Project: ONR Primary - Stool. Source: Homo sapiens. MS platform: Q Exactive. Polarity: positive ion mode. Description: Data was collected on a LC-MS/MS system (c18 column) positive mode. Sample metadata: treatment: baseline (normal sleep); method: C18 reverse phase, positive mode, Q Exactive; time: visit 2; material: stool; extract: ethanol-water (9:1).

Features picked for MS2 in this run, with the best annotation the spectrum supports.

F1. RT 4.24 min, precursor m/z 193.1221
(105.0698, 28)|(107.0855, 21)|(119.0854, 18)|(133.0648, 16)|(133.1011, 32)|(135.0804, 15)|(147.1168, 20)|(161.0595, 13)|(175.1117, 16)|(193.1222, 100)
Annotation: The ion is C12H17O2+. (p = 1.00).
Peak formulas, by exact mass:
- 193.1222 = precursor
- 175.1117 = C12H15O+ (H2O lost)
- 147.1168 = C11H15+ (CH2O2 lost)
- 135.0804 = C9H11O+ (C3H6O lost)
- 133.1011 = C10H13+ (C2H4O2 lost)
- 133.0648 = C9H9O+ (C3H8O lost)
- 119.0854 = C9H11+ (C3H6O2 lost)
- 107.0855 = C8H11+ (C4H6O2 lost)
- 105.0698 = C8H9+ (C4H8O2 lost)
Structure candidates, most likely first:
- Jasmonic acid, CCC=CCC1C(=O)CCC1CC(=O)O as [M+H-H2O]+ 0.30
- CC1(C)C2CCC1(C=CC=O)C(=O)C2 as [M+H]+ 0.03
- other 0.67

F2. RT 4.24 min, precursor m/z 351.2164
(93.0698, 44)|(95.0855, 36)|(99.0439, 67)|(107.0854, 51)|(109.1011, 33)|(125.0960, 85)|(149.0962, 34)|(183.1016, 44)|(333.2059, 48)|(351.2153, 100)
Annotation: The ion is C20H31O5+. (p = 1.00).
Peak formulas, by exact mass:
- 351.2153 = precursor
- 333.2059 = C20H29O4+ (H2O lost)
- 183.1016 = C10H15O3+
- 149.0962 = C10H13O+
- 125.0960 = C8H13O+
- 109.1011 = C8H13+
- 107.0854 = C8H11+
- 99.0439 = C5H7O2+
- 95.0855 = C7H11+
- 93.0698 = C7H9+

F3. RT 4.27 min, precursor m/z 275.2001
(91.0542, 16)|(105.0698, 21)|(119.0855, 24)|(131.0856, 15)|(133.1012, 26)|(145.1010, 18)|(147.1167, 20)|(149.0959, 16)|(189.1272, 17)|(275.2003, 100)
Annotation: The ion is C18H27O2+. (p = 1.00).
Peak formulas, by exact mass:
- 275.2003 = precursor
- 189.1272 = C13H17O+ (C5H10O lost)
- 149.0959 = C10H13O+
- 147.1167 = C11H15+
- 145.1010 = C11H13+
- 133.1012 = C10H13+
- 131.0856 = C10H11+
- 119.0855 = C9H11+
- 105.0698 = C8H9+
- 91.0542 = C7H7+

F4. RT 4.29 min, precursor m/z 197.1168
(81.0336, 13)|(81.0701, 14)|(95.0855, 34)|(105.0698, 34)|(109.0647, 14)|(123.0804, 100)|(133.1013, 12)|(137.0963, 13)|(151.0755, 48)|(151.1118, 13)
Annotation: The ion is C11H17O3+. (p = 1.00).
Peak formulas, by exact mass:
- 151.1118 = C10H15O+ (CH2O2 lost)
- 151.0755 = C9H11O2+ (C2H6O lost)
- 137.0963 = C9H13O+ (C2H4O2 lost)
- 133.1013 = C10H13+ (CH2O2 + H2O lost)
- 123.0804 = C8H11O+ (C3H6O2 lost)
- 109.0647 = C7H9O+ (C4H8O2 lost)
- 105.0698 = C8H9+ (C3H8O3 lost)
- 95.0855 = C7H11+
- 81.0701 = C6H9+
- 81.0336 = C5H5O+

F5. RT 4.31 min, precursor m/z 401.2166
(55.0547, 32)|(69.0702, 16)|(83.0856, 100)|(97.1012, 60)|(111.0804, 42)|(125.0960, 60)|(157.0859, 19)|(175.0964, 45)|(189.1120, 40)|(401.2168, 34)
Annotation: Tentative composition C20H33O8+. (p = 0.70).
Peak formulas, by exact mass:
- 401.2168 = precursor
- 189.1120 = C9H17O4+
- 175.0964 = C8H15O4+
- 157.0859 = C8H13O3+
- 125.0960 = C8H13O+
- 111.0804 = C7H11O+
- 97.1012 = C7H13+
- 83.0856 = C6H11+
- 69.0702 = C5H9+
- 55.0547 = C4H7+
